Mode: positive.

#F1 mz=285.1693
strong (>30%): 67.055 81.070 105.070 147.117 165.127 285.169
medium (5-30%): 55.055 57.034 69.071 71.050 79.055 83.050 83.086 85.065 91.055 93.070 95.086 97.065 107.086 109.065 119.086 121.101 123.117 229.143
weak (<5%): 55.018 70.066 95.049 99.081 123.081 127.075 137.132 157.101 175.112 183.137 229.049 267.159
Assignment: Composition C15H25O5+; not identified further. Collision energy 27.5.
Annotated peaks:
55.055 C4H7+
57.034 C3H5O+
67.055 C5H7+
69.071 C5H9+
71.050 C4H7O+
79.055 C6H7+
81.070 C6H9+
83.050 C5H7O+
83.086 C6H11+
85.065 C5H9O+
91.055 C7H7+
93.070 C7H9+
95.086 C7H11+
97.065 C6H9O+
99.081 C6H11O+
105.070 C8H9+
107.086 C8H11+
109.065 C7H9O+
119.086 C9H11+
121.101 C9H13+
123.081 C8H11O+
123.117 C9H15+
147.117 C11H15+
165.127 C11H17O+
183.137 C11H19O2+
229.143 C12H21O4+
285.169 C15H25O5+ precursor

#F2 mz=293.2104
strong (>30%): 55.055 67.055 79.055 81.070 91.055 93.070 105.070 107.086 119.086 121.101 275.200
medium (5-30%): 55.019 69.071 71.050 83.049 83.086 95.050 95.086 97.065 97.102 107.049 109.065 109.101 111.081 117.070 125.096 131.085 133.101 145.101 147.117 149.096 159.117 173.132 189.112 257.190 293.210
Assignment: Ion C18H29O3+, likely [M+H]+ of C18H28O3; structure open. Collision energy 27.5.
Annotated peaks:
55.019 C3H3O+
55.055 C4H7+
67.055 C5H7+
69.071 C5H9+
71.050 C4H7O+
79.055 C6H7+
81.070 C6H9+
83.049 C5H7O+
83.086 C6H11+
91.055 C7H7+
93.070 C7H9+
95.050 C6H7O+
95.086 C7H11+
97.065 C6H9O+
97.102 C7H13+
105.070 C8H9+
107.049 C7H7O+
107.086 C8H11+
109.065 C7H9O+
109.101 C8H13+
111.081 C7H11O+
117.070 C9H9+
119.086 C9H11+
121.101 C9H13+
125.096 C8H13O+
131.085 C10H11+
133.101 C10H13+
145.101 C11H13+
147.117 C11H15+
149.096 C10H13O+
159.117 C12H15+
173.132 C13H17+
257.190 C18H25O+
275.200 C18H27O2+
293.210 C18H29O3+ precursor

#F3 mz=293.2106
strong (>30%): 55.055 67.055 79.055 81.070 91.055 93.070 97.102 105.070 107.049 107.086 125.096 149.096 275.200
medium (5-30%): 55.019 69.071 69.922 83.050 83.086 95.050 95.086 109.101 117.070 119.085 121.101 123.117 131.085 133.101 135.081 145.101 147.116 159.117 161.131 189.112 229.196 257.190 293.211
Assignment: Ion C18H29O3+, likely [M+H]+ of C18H28O3; structure open. Collision energy 27.5.
Annotated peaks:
55.019 C3H3O+
55.055 C4H7+
67.055 C5H7+
69.071 C5H9+
79.055 C6H7+
81.070 C6H9+
83.050 C5H7O+
83.086 C6H11+
91.055 C7H7+
93.070 C7H9+
95.050 C6H7O+
95.086 C7H11+
97.102 C7H13+
105.070 C8H9+
107.049 C7H7O+
107.086 C8H11+
109.101 C8H13+
117.070 C9H9+
119.085 C9H11+
121.101 C9H13+
123.117 C9H15+
125.096 C8H13O+
131.085 C10H11+
133.101 C10H13+
135.081 C9H11O+
145.101 C11H13+
147.116 C11H15+
149.096 C10H13O+
159.117 C12H15+
229.196 C17H25+
257.190 C18H25O+
275.200 C18H27O2+
293.211 C18H29O3+ precursor

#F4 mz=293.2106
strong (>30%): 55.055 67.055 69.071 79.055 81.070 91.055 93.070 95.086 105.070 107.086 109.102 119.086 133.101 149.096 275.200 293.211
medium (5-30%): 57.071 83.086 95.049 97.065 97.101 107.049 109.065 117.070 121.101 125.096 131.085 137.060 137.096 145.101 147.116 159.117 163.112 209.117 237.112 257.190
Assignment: Composition C18H29O3+; not identified further. Likely class: Fatty Acyls. Collision energy 27.5.
Annotated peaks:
55.055 C4H7+
57.071 C4H9+
67.055 C5H7+
69.071 C5H9+
79.055 C6H7+
81.070 C6H9+
83.086 C6H11+
91.055 C7H7+
93.070 C7H9+
95.049 C6H7O+
95.086 C7H11+
97.065 C6H9O+
97.101 C7H13+
105.070 C8H9+
107.049 C7H7O+
107.086 C8H11+
109.065 C7H9O+
109.102 C8H13+
117.070 C9H9+
119.086 C9H11+
121.101 C9H13+
125.096 C8H13O+
131.085 C10H11+
133.101 C10H13+
137.060 C8H9O2+
137.096 C9H13O+
145.101 C11H13+
147.116 C11H15+
149.096 C10H13O+
159.117 C12H15+
163.112 C11H15O+
209.117 C12H17O3+
257.190 C18H25O+
275.200 C18H27O2+
293.211 C18H29O3+ precursor

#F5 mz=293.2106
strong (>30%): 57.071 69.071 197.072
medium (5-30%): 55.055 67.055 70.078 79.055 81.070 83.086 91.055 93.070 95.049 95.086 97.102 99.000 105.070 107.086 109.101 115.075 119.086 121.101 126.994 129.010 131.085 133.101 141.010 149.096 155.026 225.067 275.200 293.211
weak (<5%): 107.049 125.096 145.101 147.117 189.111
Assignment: Composition C18H29O3+; not identified further. Collision energy 27.5.
Annotated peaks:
55.055 C4H7+
57.071 C4H9+
67.055 C5H7+
69.071 C5H9+
79.055 C6H7+
81.070 C6H9+
83.086 C6H11+
91.055 C7H7+
93.070 C7H9+
95.049 C6H7O+
95.086 C7H11+
97.102 C7H13+
105.070 C8H9+
107.049 C7H7O+
107.086 C8H11+
109.101 C8H13+
115.075 C6H11O2+
119.086 C9H11+
121.101 C9H13+
125.096 C8H13O+
131.085 C10H11+
133.101 C10H13+
145.101 C11H13+
147.117 C11H15+
149.096 C10H13O+
293.211 C18H29O3+ precursor

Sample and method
Species named by the depositors: Polygonatum cyrtonema
Instrument: Q Exactive
Dataset: Reference metabolome of Polygonatum cyrtonema, several tissues, redundant spectra removed
